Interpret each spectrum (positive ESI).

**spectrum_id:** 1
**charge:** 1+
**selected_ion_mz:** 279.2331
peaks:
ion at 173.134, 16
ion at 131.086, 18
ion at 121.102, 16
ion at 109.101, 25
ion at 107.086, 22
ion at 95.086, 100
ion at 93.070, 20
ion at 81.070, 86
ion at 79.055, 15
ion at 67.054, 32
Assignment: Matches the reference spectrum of FA 18:3: C18H30O2, ion [M+H]+. Double-bond position and branching are not determined. Class: fatty acid. Elutes at 7.1 min.
Peak formulas, by exact mass: 67.054 C5H7+ | 79.055 C6H7+ | 81.070 C6H9+ | 93.070 C7H9+ | 95.086 C7H11+ | 107.086 C8H11+ | 109.101 C8H13+ | 121.102 C9H13+ | 131.086 C10H11+

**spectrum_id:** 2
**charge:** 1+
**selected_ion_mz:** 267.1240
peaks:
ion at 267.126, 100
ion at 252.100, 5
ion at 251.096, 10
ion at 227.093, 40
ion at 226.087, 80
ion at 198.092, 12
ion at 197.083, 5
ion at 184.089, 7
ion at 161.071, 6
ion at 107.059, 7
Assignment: Putatively Nevirapine (C15H14N4O, [M+H]+): Cc1ccnc2c1NC(=O)c1cccnc1N2C1CC1. Class: Organonitrogen compounds. Elutes at 4.1 min.
Peak formulas, by exact mass: 107.059 C6H7N2+ | 161.071 C9H9N2O+ | 197.083 C11H9N4+ loss of C4H6O | 198.092 C13H12NO+ loss of C2H3N3 | 251.096 C14H11N4O+ loss of CH4 | 267.126 C15H15N4O+ precursor

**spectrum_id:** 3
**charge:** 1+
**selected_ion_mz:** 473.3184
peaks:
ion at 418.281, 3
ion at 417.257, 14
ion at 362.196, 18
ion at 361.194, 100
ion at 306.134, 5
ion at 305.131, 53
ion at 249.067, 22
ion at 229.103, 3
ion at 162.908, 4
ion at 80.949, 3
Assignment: Likely formula C29H45O3P ([M+H]+, ion C29H46O3P+). Class: Benzene and substituted derivatives. (p = 0.94). Elutes at 9.8 min.
Candidates for C29H45O3P [M+H]+, with the chance of each: CC(C)(C)c1ccc(OP(C)(=O)Oc2ccc(C(C)(C)C)cc2C(C)(C)C)c(C(C)(C)C)c1 (25%) | bis(2,4-ditert-butylphenyl) methyl phosphite, COP(Oc1ccc(C(C)(C)C)cc1C(C)(C)C)Oc1ccc(C(C)(C)C)cc1C(C)(C)C (14%) | Cc1cc(C(C)(C)C)c(OP(O)Oc2ccc(C(C)(C)C)cc2C(C)(C)C)c(C(C)(C)C)c1 (11%) | not listed (50%)
Peak formulas, by exact mass: 249.067 C13H14O3P+ | 305.131 C17H22O3P+ | 361.194 C21H30O3P+ | 417.257 C25H38O3P+ loss of C4H8

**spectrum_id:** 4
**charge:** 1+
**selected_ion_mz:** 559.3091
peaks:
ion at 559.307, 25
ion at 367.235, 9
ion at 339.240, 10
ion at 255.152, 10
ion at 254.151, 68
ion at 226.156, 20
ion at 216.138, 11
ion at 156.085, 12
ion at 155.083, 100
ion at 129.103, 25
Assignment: Likely formula C24H42N6O9 ([M+H]+, ion C24H43N6O9+). Class: Polypeptides. (p = 0.94). Elutes at 3.2 min.
Candidates for C24H42N6O9 [M+H]+, with the chance of each: CC(C)CC(NC(=O)C(NC(=O)CNC(=O)C1CCCN1)C(C)C)C(=O)NC(CO)C(=O)NC(CO)C(=O)O (23%) | CCC(C)C(NC(=O)C(NC(=O)CNC(=O)C1CCCN1)C(C)C)C(=O)NC(CO)C(=O)NC(CO)C(=O)O (in silico) (4%) | not listed (73%)
Peak formulas, by exact mass: 129.103 C6H13N2O+ | 155.083 C7H11N2O2+ | 216.138 C14H18NO+ | 226.156 C11H20N3O2+ | 254.151 C12H20N3O3+ | 559.307 C24H43N6O9+ precursor

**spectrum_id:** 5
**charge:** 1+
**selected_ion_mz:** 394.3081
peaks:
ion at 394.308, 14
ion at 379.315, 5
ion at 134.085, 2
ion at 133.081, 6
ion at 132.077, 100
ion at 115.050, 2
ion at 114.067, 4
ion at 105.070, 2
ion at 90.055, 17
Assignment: Likely formula C22H39N3O3 ([M+H]+, ion C22H40N3O3+). (p = 0.96). Elutes at 7.0 min.
Peak formulas, by exact mass: 90.055 C3H8NO2+ | 114.067 C4H8N3O+ | 132.077 C4H10N3O2+ | 394.308 C22H40N3O3+ precursor

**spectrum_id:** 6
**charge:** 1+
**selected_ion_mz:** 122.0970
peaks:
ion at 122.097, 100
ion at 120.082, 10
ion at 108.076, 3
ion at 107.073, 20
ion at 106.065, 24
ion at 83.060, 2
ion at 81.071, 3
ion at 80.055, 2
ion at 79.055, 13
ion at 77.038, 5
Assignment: Likely formula C8H11N ([M+H]+, ion C8H12N+). (p = 0.89). Elutes at 13.2 min.
Candidates for C8H11N [M+H]+, with the chance of each: 2,4,6-Trimethylpyridine, Cc1cc(C)nc(C)c1 (21%) | 3,5-Xylidine, Cc1cc(C)cc(N)c1 (4%) | 2,3-Xylidine, Cc1cccc(N)c1C (3%) | 2,4-Dimethylaniline, Cc1ccc(N)c(C)c1 (3%) | not listed (69%)
Peak formulas, by exact mass: 77.038 C6H5+ loss of C2H7N | 79.055 C6H7+ loss of C2H5N | 81.071 C6H9+ loss of C2H3N | 106.065 C7H8N+ loss of CH4 | 122.097 C8H12N+ precursor

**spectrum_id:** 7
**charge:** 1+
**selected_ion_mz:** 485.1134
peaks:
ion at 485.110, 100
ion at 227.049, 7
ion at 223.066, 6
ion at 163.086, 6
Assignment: Ion formula C23H21F3N2NaO3S+; adduct and structure open. This ion alone may not settle the call. (p = 0.90). Elutes at 8.3 min.

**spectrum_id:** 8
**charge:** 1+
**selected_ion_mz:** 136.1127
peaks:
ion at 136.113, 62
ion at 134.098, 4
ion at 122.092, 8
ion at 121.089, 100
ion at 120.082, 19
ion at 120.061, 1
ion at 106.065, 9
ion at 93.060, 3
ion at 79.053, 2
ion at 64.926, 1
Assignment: Ion formula C9H14N+; adduct and structure open. Class: Pyridines and derivatives. (p = 1.00). Elutes at 13.1 min.
Peak formulas, by exact mass: 106.065 C7H8N+ loss of C2H6 | 120.082 C8H10N+ loss of CH4 | 136.113 C9H14N+ precursor

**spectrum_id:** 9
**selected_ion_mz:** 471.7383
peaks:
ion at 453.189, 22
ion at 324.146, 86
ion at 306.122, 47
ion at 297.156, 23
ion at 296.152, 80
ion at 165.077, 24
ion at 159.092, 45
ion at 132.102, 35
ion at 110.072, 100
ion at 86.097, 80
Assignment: No annotation. Elutes at 4.0 min.

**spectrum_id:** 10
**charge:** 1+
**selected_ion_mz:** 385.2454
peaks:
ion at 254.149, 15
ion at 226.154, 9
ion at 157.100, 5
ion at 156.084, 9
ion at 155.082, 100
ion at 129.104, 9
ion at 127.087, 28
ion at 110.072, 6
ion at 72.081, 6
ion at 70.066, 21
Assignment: Likely formula C18H32N4O5 ([M+H]+, ion C18H33N4O5+). Class: Polypeptides. (p = 1.00). Elutes at 3.4 min.
Candidates for C18H32N4O5 [M+H]+, with the chance of each: CC(C)CC(NC(=O)C(NC(=O)CNC(=O)C1CCCN1)C(C)C)C(=O)O (in silico) (10%) | CCC(C)C(NC(=O)C(NC(=O)CNC(=O)C1CCCN1)C(C)C)C(=O)O (in silico) (7%) | not listed (83%)
Peak formulas, by exact mass: 70.066 C4H8N+ | 72.081 C4H10N+ | 110.072 C5H8N3+ | 127.087 C6H11N2O+ | 129.104 C6H13N2O+ | 155.082 C7H11N2O2+ | 226.154 C11H20N3O2+ | 254.149 C12H20N3O3+

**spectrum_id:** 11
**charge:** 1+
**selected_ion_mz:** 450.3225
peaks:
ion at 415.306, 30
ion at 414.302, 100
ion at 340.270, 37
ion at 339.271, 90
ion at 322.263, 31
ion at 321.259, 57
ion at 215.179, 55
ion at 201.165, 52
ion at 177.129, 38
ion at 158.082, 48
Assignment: C26H43NO5, [M+H]+: Glycoursodeoxycholic acid or an isomer (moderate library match). CC(CCC(=O)NCC(=O)O)C1CCC2C3C(O)CC4CC(O)CCC4(C)C3CCC12C The isomer glycodeoxycholic acid (CC(CCC(=O)NCC(=O)O)C1CCC2C3CCC4CC(O)CCC4(C)C3CC(O)C12C) fits about as well. Elutes at 5.9 min.
Peak formulas, by exact mass: 158.082 C7H12NO3+ | 177.129 C12H17O+ | 201.165 C15H21+ | 215.179 C16H23+ | 321.259 C24H33+ | 339.271 C24H35O+ | 414.302 C26H40NO3+ loss of 2 H2O

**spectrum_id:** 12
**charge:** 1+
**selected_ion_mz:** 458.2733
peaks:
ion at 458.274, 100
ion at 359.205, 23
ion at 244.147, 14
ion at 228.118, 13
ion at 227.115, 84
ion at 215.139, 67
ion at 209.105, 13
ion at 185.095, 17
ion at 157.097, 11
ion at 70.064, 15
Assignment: Likely formula C19H35N7O6 ([M+H]+, ion C19H36N7O6+). Class: Polypeptides. (p = 0.96). Elutes at 0.4 min.
Candidates for C19H35N7O6 [M+H]+, with the chance of each: CC(C)C(NC(=O)C1CCCN1C(=O)C(CCCNC(=N)N)NC(=O)C(N)CO)C(=O)O (in silico) (20%) | not listed (80%)
Peak formulas, by exact mass: 70.064 C4H8N+ | 157.097 C7H13N2O2+ | 215.139 C10H19N2O3+ | 227.115 C9H15N4O3+ | 359.205 C14H27N6O5+ loss of C5H9NO | 458.274 C19H36N7O6+ precursor

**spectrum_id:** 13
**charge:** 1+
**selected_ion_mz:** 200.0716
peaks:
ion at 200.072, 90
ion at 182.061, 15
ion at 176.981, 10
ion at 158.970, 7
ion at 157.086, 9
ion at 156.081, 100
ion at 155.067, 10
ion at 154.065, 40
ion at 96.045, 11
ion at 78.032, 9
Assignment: Likely formula C12H9NO2 ([M+H]+, ion C12H10NO2+). (p = 0.98). Elutes at 3.5 min.
Candidates for C12H9NO2 [M+H]+, with the chance of each: 4-pyridin-2-ylbenzoic acid, O=C(O)c1ccc(-c2ccccn2)cc1 (28%) | not listed (72%)
Peak formulas, by exact mass: 78.032 C5H4N+ | 96.045 C5H6NO+ | 154.065 C11H8N+ loss of CH2O2 | 156.081 C11H10N+ loss of CO2 | 182.061 C12H8NO+ loss of H2O | 200.072 C12H10NO2+ precursor

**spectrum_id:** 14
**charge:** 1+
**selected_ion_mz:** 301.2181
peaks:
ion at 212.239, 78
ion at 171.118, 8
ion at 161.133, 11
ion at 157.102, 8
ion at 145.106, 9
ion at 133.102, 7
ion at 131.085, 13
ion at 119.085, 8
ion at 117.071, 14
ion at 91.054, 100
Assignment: Ion formula C20H29O2+; adduct and structure open. (p = 1.00). Elutes at 6.9 min.
Peak formulas, by exact mass: 91.054 C7H7+ | 117.071 C9H9+ | 119.085 C9H11+ | 131.085 C10H11+ | 133.102 C10H13+ | 157.102 C12H13+ | 161.133 C12H17+ | 171.118 C13H15+

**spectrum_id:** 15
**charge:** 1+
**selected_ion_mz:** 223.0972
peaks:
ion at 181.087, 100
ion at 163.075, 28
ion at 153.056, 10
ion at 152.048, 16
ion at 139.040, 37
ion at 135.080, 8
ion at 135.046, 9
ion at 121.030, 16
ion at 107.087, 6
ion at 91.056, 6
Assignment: Ion formula C12H15O4+; adduct and structure open. Class: Fatty Acyls. (p = 1.00). Elutes at 5.2 min.
Candidates for C12H16O5 [M+H-H2O]+, with the chance of each: CMPF, CCCc1oc(CCC(=O)O)c(C(=O)O)c1C (30%) | not listed (70%)
Peak formulas, by exact mass: 91.056 C7H7+ | 107.087 C8H11+ | 121.030 C7H5O2+ | 135.080 C9H11O+ loss of C3H4O3 | 139.040 C7H7O3+ loss of C5H8O | 153.056 C8H9O3+ loss of C4H6O | 163.075 C10H11O2+ loss of C2H4O2 | 181.087 C10H13O3+ loss of C2H2O

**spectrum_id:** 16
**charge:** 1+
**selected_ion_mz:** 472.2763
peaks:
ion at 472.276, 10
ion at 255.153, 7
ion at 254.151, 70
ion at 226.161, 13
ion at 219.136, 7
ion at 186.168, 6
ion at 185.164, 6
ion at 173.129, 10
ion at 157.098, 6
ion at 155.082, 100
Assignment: Likely formula C21H37N5O7 ([M+H]+, ion C21H38N5O7+). (p = 0.91). Elutes at 3.2 min.
Peak formulas, by exact mass: 155.082 C7H11N2O2+ | 157.098 C7H13N2O2+ | 173.129 C8H17N2O2+ | 226.161 C16H20N+ | 254.151 C12H20N3O3+ | 472.276 C21H38N5O7+ precursor

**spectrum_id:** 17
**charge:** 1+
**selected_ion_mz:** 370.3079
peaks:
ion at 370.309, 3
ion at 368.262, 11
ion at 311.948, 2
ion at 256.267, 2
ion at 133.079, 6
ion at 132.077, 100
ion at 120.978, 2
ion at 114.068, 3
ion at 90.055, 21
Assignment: Likely formula C20H39N3O3 ([M+H]+, ion C20H40N3O3+). Class: Carboxylic acids and derivatives. (p = 0.98). Elutes at 7.2 min.
Peak formulas, by exact mass: 90.055 C3H8NO2+ | 132.077 C4H10N3O2+ | 370.309 C20H40N3O3+ precursor

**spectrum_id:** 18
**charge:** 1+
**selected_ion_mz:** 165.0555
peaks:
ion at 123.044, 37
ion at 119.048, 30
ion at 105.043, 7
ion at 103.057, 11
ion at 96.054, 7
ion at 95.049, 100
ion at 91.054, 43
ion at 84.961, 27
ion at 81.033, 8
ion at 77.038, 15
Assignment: Ion formula C9H9O3+; adduct and structure open. (p = 1.00). Elutes at 0.3 min.
Peak formulas, by exact mass: 77.038 C6H5+ loss of C3H4O3 | 81.033 C5H5O+ loss of C4H4O2 | 91.054 C7H7+ loss of C2H2O3 | 95.049 C6H7O+ loss of C3H2O2 | 119.048 C8H7O+ loss of CH2O2 | 123.044 C7H7O2+ loss of C2H2O

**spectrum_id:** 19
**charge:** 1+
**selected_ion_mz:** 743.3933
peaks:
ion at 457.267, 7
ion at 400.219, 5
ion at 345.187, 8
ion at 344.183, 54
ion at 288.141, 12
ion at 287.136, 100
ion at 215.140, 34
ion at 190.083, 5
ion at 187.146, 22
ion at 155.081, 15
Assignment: Likely formula C32H54N8O12 ([M+H]+, ion C32H55N8O12+). Class: Carboxylic acids and derivatives. (p = 0.93). Elutes at 3.7 min.
Peak formulas, by exact mass: 155.081 C7H11N2O2+ | 187.146 C9H19N2O2+ | 215.140 C10H19N2O3+

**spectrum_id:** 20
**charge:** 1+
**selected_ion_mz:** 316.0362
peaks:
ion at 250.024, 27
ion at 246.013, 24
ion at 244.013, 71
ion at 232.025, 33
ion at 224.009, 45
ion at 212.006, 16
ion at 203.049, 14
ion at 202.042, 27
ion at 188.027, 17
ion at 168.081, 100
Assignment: Formula C14H9ClF3NO2, ion [M+H]+. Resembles Efavirenz (O=C1Nc2ccc(Cl)cc2C(C#CC2CC2)(C(F)(F)F)O1) but not peak for peak; possibly an isomer. Elutes at 6.6 min.
Peak formulas, by exact mass: 168.081 C12H10N+ | 203.049 C12H8FO2+ | 212.006 C10H5ClF2N+ | 244.013 C11H6ClF3N+ loss of C3H4O2

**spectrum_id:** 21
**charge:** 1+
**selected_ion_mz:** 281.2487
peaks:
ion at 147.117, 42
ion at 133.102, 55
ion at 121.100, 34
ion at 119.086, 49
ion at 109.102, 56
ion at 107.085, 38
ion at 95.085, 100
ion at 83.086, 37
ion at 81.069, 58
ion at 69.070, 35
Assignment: Ion formula C18H33O2+; adduct and structure open. Class: Fatty Acyls. (p = 1.00). Elutes at 8.6 min.
Peak formulas, by exact mass: 69.070 C5H9+ | 81.069 C6H9+ | 83.086 C6H11+ | 95.085 C7H11+ | 107.085 C8H11+ | 109.102 C8H13+ | 119.086 C9H11+ | 121.100 C9H13+ | 133.102 C10H13+ | 147.117 C11H15+

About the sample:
Organism: Homo sapiens
Instrument: maXis
Method: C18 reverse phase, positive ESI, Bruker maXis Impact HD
Clinical group: HIV infection
Material: blood plasma
Extract: ethanol-water (9:1)
Title: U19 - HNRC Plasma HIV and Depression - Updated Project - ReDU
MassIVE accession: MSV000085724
